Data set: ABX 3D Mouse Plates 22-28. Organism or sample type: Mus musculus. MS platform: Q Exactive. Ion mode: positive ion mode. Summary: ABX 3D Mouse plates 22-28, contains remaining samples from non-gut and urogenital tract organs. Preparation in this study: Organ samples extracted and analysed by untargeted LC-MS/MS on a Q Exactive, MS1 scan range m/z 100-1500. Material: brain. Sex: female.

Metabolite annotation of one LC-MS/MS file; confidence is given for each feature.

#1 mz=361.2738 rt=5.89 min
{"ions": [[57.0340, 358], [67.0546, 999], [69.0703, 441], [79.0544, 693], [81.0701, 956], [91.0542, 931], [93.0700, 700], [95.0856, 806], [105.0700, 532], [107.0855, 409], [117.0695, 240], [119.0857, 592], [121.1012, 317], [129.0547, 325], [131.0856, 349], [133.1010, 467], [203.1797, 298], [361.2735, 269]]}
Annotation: Composition C23H37O3+; not identified further. (p = 1.00).
Peak assignments: 57.0340 C3H5O+ | 67.0546 C5H7+ | 69.0703 C5H9+ | 79.0544 C6H7+ | 81.0701 C6H9+ | 91.0542 C7H7+ | 93.0700 C7H9+ | 95.0856 C7H11+ | 105.0700 C8H9+ | 107.0855 C8H11+ | 117.0695 C9H9+ | 119.0857 C9H11+ | 121.1012 C9H13+ | 129.0547 C6H9O3+ | 131.0856 C10H11+ | 133.1010 C10H13+ | 203.1797 C15H23+ | 361.2735 precursor

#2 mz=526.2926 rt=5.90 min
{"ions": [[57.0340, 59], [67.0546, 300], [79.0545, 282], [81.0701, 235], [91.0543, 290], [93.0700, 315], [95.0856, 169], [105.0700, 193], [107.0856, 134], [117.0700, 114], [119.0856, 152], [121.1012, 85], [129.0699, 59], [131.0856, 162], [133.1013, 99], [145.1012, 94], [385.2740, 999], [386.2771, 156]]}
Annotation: lysophosphatidylethanolamine; LPE 22:6; C27H44NO7P; [M+H]+.
Peak assignments: 57.0340 C3H5O+ | 67.0546 C5H7+ | 79.0545 C6H7+ | 81.0701 C6H9+ | 91.0543 C7H7+ | 93.0700 C7H9+ | 95.0856 C7H11+ | 105.0700 C8H9+ | 107.0856 C8H11+ | 117.0700 C9H9+ | 119.0856 C9H11+ | 121.1012 C9H13+ | 129.0699 C10H9+ | 131.0856 C10H11+ | 133.1013 C10H13+ | 145.1012 C11H13+ | 385.2740 C25H37O3+

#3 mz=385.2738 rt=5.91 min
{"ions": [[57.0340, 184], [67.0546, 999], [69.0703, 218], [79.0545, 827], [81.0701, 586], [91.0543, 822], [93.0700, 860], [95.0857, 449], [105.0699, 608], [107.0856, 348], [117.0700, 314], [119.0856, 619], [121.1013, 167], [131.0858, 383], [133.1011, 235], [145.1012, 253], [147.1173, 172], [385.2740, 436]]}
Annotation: Composition C25H37O3+; not identified further. (p = 0.99).
Peak assignments: 57.0340 C3H5O+ | 67.0546 C5H7+ | 69.0703 C5H9+ | 79.0545 C6H7+ | 81.0701 C6H9+ | 91.0543 C7H7+ | 93.0700 C7H9+ | 95.0857 C7H11+ | 105.0699 C8H9+ | 107.0856 C8H11+ | 117.0700 C9H9+ | 119.0856 C9H11+ | 121.1013 C9H13+ | 131.0858 C10H11+ | 133.1011 C10H13+ | 145.1012 C11H13+ | 147.1173 C11H15+ | 385.2740 precursor

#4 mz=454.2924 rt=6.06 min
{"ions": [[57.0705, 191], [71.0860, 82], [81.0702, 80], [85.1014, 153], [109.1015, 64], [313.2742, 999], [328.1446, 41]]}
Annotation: Level 3: LPE 16:0 | C21H44NO7P | [M+H]+.
Peak assignments: 57.0705 C4H9+ | 71.0860 C5H11+ | 81.0702 C6H9+ | 85.1014 C6H13+ | 109.1015 C8H13+ | 313.2742 C19H37O3+

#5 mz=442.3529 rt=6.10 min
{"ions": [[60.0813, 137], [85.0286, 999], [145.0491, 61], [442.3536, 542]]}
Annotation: CAR 18:1;O, C25H47NO5, [M+H]+; acylcarnitine by its class-specific fragments.
Peak assignments: 60.0813 C3H10N+ | 85.0286 C4H5O2+ | 145.0491 C6H9O4+ | 442.3536 precursor

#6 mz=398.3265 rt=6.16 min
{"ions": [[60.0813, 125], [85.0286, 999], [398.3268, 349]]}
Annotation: Composition C23H44NO4+; not identified further. Likely class: Fatty Acyls. (p = 1.00).
Peak assignments: 60.0813 C3H10N+ | 85.0286 C4H5O2+ | 398.3268 precursor

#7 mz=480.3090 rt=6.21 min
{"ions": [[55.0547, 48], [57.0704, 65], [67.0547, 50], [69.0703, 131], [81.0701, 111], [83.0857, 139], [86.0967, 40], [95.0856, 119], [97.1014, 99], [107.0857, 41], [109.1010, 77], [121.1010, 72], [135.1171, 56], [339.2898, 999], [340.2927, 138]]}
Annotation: Lipid: LPE 18:1 (C23H46NO7P, [M+H]+).
Peak assignments: 55.0547 C4H7+ | 57.0704 C4H9+ | 67.0547 C5H7+ | 69.0703 C5H9+ | 81.0701 C6H9+ | 83.0857 C6H11+ | 95.0856 C7H11+ | 97.1014 C7H13+ | 107.0857 C8H11+ | 109.1010 C8H13+ | 121.1010 C9H13+ | 135.1171 C10H15+ | 339.2898 C21H39O3+

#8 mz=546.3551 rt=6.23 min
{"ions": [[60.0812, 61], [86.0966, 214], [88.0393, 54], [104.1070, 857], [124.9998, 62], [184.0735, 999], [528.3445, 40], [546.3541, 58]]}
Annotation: Level 3: LPC 20:3 | C28H52NO7P | [M+H]+.
Peak assignments: 60.0812 C3H10N+ | 86.0966 C5H12N+ | 88.0393 C3H6NO2+ | 104.1070 C5H14NO+ | 124.9998 C2H6O4P+ | 184.0735 C5H15NO4P+ | 528.3445 C28H51NO6P+ loss of H2O | 546.3541 precursor

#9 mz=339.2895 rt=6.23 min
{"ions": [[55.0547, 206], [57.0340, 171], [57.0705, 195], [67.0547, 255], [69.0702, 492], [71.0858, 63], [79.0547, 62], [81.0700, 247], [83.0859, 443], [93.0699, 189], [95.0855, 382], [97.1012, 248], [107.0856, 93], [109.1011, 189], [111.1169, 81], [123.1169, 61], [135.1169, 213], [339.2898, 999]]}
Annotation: Composition C21H39O3+; not identified further. Likely class: Glycerolipids. (p = 1.00).
Peak assignments: 55.0547 C4H7+ | 57.0340 C3H5O+ | 57.0705 C4H9+ | 67.0547 C5H7+ | 69.0702 C5H9+ | 71.0858 C5H11+ | 79.0547 C6H7+ | 81.0700 C6H9+ | 83.0859 C6H11+ | 93.0699 C7H9+ | 95.0855 C7H11+ | 97.1012 C7H13+ | 107.0856 C8H11+ | 109.1011 C8H13+ | 111.1169 C8H15+ | 123.1169 C9H15+ | 135.1169 C10H15+ | 339.2898 precursor

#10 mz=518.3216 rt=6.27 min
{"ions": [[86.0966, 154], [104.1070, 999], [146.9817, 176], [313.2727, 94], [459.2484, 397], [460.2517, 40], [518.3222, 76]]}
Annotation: Lipid LPC 16:0 (C24H50NO7P, [M+Na]+), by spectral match. Belongs to lysophosphatidylcholine.
Peak assignments: 86.0966 C5H12N+ | 104.1070 C5H14NO+ | 146.9817 C2H5NaO4P+ | 459.2484 C21H41NaO7P+ loss of C3H9N | 518.3222 precursor

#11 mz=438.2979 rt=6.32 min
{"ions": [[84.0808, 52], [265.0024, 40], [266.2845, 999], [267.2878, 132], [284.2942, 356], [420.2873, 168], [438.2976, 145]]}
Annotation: Lipid LPE O-16:1 (C21H44NO6P, [M+H]+); chains and positions are not fixed. (p = 0.90).
Peak assignments: 84.0808 C5H10N+ | 266.2845 C18H36N+ | 284.2942 C18H38NO+ | 420.2873 C21H43NO5P+ loss of H2O | 438.2976 precursor

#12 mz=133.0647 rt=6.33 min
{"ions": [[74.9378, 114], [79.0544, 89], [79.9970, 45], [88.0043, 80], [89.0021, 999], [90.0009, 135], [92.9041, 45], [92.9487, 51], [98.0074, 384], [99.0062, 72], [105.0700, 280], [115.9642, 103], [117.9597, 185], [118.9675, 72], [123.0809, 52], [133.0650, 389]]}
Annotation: Composition C9H9O+; not identified further. Likely class: Benzene and substituted derivatives. May be an in-source fragment. (p = 1.00).
Peak assignments: 79.0544 C6H7+ loss of C3H2O | 105.0700 C8H9+ loss of CO | 133.0650 precursor

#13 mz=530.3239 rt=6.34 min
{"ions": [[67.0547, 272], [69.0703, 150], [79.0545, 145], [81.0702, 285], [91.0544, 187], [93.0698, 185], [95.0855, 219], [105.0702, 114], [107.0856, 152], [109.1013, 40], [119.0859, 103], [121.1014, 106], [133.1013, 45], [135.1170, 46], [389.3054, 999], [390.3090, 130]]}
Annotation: Level 3: LPE 22:4 | C27H48NO7P | [M+H]+.
Peak assignments: 67.0547 C5H7+ | 69.0703 C5H9+ | 79.0545 C6H7+ | 81.0702 C6H9+ | 91.0544 C7H7+ | 93.0698 C7H9+ | 95.0855 C7H11+ | 105.0702 C8H9+ | 107.0856 C8H11+ | 109.1013 C8H13+ | 119.0859 C9H11+ | 121.1014 C9H13+ | 133.1013 C10H13+ | 135.1170 C10H15+ | 389.3054 C25H41O3+

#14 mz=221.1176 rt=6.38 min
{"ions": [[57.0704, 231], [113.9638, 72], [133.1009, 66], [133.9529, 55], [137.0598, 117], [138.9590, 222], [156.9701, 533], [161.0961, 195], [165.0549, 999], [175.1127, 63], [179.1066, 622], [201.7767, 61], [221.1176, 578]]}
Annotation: Composition C13H17O3+; not identified further. (p = 0.99).
Peak assignments: 57.0704 C4H9+ | 133.1009 C10H13+ loss of C3H4O3 | 137.0598 C8H9O2+ loss of C5H8O | 161.0961 C11H13O+ loss of C2H4O2 | 165.0549 C9H9O3+ loss of C4H8 | 175.1127 C12H15O+ loss of CH2O2 | 179.1066 C11H15O2+ loss of C2H2O | 221.1176 precursor
Possible structures for C13H16O3 [M+H]+ (probability): 1-(5-Acetyl-2-hydroxyphenyl)-3-methylbutan-1-one, CC(=O)c1ccc(O)c(C(=O)CC(C)C)c1 12% | none of these 88%

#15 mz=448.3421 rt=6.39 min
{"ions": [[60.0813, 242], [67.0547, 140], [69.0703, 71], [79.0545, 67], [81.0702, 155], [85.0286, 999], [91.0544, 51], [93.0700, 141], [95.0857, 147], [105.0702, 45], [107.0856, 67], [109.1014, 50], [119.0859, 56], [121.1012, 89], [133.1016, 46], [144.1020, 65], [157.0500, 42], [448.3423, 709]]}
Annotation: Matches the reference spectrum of CAR 20:4: C27H45NO4, ion [M+H]+. (acylcarnitine).
Peak assignments: 60.0813 C3H10N+ | 67.0547 C5H7+ | 69.0703 C5H9+ | 79.0545 C6H7+ | 81.0702 C6H9+ | 85.0286 C4H5O2+ | 91.0544 C7H7+ | 93.0700 C7H9+ | 95.0857 C7H11+ | 105.0702 C8H9+ | 107.0856 C8H11+ | 109.1014 C8H13+ | 119.0859 C9H11+ | 121.1012 C9H13+ | 133.1016 C10H13+ | 144.1020 C7H14NO2+ | 157.0500 C7H9O4+ | 448.3423 precursor

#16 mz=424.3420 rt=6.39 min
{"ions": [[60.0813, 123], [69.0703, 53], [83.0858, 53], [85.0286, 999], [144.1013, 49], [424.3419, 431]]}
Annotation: Composition C25H46NO4+; not identified further. Likely class: Fatty Acyls. (p = 1.00).
Peak assignments: 60.0813 C3H10N+ | 69.0703 C5H9+ | 83.0858 C6H11+ | 85.0286 C4H5O2+ | 144.1013 C7H14NO2+ | 424.3419 precursor

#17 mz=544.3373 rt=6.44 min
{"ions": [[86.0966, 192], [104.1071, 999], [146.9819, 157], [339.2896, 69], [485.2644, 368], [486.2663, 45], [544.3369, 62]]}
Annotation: C26H52NO7P, seen as [M+Na]+: LPC 18:1. (lysophosphatidylcholine).
Peak assignments: 86.0966 C5H12N+ | 104.1071 C5H14NO+ | 146.9819 C2H5NaO4P+ | 339.2896 C21H39O3+ | 485.2644 C23H43NaO7P+ loss of C3H9N | 544.3369 precursor

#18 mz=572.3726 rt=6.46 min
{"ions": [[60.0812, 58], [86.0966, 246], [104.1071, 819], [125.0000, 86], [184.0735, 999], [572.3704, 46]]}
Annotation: [M+H]+ of LPC 22:4, C30H54NO7P (rule-based lipid annotation).
Peak assignments: 60.0812 C3H10N+ | 86.0966 C5H12N+ | 104.1071 C5H14NO+ | 125.0000 C2H6O4P+ | 184.0735 C5H15NO4P+ | 572.3704 precursor

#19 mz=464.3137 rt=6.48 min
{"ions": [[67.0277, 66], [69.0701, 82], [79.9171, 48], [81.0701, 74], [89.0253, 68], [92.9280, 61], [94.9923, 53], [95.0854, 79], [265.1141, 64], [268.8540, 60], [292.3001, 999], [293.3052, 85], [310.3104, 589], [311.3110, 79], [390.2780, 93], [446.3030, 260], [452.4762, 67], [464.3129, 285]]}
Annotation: Level 3: C23H46NO6P | [M+H]+ | LPE O-18:2 or isomer. Compound class: ether lysophosphatidylethanolamine.
Peak assignments: 292.3001 C20H38N+ | 310.3104 C20H40NO+ | 390.2780 C20H41NO4P+ loss of C3H6O2 | 446.3030 C23H45NO5P+ loss of H2O | 464.3129 precursor

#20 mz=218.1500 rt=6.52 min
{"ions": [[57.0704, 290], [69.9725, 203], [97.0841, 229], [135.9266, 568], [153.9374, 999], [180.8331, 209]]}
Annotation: Unknown.

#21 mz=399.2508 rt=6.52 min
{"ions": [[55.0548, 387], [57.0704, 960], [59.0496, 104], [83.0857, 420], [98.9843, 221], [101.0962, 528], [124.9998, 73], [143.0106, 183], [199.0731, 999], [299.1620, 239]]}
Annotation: C18H39O7P, seen as [M+H]+; assigned to Tri(butoxyethyl)phosphate, CCCCOCCOP(=O)(OCCOCCCC)OCCOCCCC. Likely class: Organic phosphoric acids and derivatives. (p = 0.97).
Peak assignments: 55.0548 C4H7+ | 57.0704 C4H9+ (piece *CCCC) | 59.0496 C3H7O+ | 83.0857 C6H11+ | 98.9843 H4O4P+ | 101.0962 C6H13O+ (piece *CCOCCCC) | 124.9998 C2H6O4P+ | 143.0106 C2H8O5P+ | 199.0731 C6H16O5P+ | 299.1620 C12H28O6P+ (piece *OP(=O)(OCCOCCCC)OCCOCCCC)
Possible structures for C18H39O7P [M+H]+ (probability): Tri(butoxyethyl)phosphate, CCCCOCCOP(=O)(OCCOCCCC)OCCOCCCC 97% | none of these 3%

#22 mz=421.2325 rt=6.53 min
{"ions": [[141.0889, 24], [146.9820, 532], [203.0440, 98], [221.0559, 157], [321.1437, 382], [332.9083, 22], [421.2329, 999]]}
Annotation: C18H39NaO7P+; most likely C18H39O7P as [M+Na]+. No structure assigned. Likely class: Organic phosphoric acids and derivatives. (p = 1.00).
Peak assignments: 141.0889 C6H14NaO2+ | 146.9820 C2H5NaO4P+ | 203.0440 C6H13NaO4P+ | 221.0559 C6H15NaO5P+ | 321.1437 C12H27NaO6P+ | 421.2329 precursor
Possible structures for C18H39O7P [M+Na]+ (probability): Tri(butoxyethyl)phosphate, CCCCOCCOP(=O)(OCCOCCCC)OCCOCCCC 17% | none of these 83%

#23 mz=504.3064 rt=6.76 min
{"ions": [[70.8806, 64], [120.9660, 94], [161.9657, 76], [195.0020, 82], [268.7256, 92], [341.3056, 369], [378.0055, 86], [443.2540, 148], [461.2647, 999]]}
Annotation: [M+Na]+ of LPE 18:0, C23H48NO7P; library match, given at the level the spectrum supports. Branching and the place of the chain on the backbone are not determined. Belongs to lysophosphatidylethanolamine.
Peak assignments: 341.3056 C21H41O3+ | 443.2540 C21H41NaO6P+ loss of C2H7NO | 461.2647 C21H43NaO7P+ loss of C2H5N

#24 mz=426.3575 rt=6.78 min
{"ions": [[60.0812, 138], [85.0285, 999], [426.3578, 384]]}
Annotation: Composition C25H48NO4+; not identified further. Likely class: Fatty Acyls. (p = 1.00).
Peak assignments: 60.0812 C3H10N+ | 85.0285 C4H5O2+ | 426.3578 precursor

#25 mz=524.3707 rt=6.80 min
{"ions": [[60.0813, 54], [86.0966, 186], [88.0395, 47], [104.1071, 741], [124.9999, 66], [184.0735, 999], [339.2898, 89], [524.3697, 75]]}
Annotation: Level 3: LPC 18:0 | C26H54NO7P | [M+H]+.
Peak assignments: 60.0813 C3H10N+ | 86.0966 C5H12N+ | 88.0395 C3H6NO2+ | 104.1071 C5H14NO+ | 124.9999 C2H6O4P+ | 184.0735 C5H15NO4P+ | 339.2898 C21H39O3+ | 524.3697 precursor

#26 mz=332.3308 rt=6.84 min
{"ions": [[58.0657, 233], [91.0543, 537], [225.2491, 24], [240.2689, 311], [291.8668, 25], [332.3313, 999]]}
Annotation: Composition C23H42N+; not identified further. Likely class: Benzene and substituted derivatives. (p = 1.00).
Peak assignments: 58.0657 C3H8N+ | 91.0543 C7H7+ | 240.2689 C16H34N+ loss of C7H8 | 332.3313 precursor

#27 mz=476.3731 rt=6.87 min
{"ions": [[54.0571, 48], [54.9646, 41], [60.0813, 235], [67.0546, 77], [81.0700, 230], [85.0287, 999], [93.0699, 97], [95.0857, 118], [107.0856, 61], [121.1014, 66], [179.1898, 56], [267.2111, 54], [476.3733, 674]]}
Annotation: Composition C29H50NO4+; not identified further. Likely class: Fatty Acyls. (p = 1.00).
Peak assignments: 60.0813 C3H10N+ | 67.0546 C5H7+ | 81.0700 C6H9+ | 85.0287 C4H5O2+ | 93.0699 C7H9+ | 95.0857 C7H11+ | 107.0856 C8H11+ | 121.1014 C9H13+ | 476.3733 precursor

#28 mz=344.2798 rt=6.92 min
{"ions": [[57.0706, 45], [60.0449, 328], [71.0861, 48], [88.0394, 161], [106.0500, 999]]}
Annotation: C19H37NO4, seen as [M+H]+. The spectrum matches Ser-C16:0, CCCCCCCCCCCCCCCC(=O)NC(CO)C(=O)O (MSI level 2). Chain isomers are possible.
Peak assignments: 57.0706 C4H9+ | 60.0449 C2H6NO+ | 71.0861 C5H11+ | 88.0394 C3H6NO2+ | 106.0500 C3H8NO3+

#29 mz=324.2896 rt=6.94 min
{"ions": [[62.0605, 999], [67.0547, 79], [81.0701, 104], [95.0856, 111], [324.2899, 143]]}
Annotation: Lipid NAE 18:2 (C20H37NO2, [M+H]+); chains and positions are not fixed. (p = 0.98).
Peak assignments: 62.0605 C2H8NO+ | 67.0547 C5H7+ | 81.0701 C6H9+ | 95.0856 C7H11+ | 324.2899 precursor
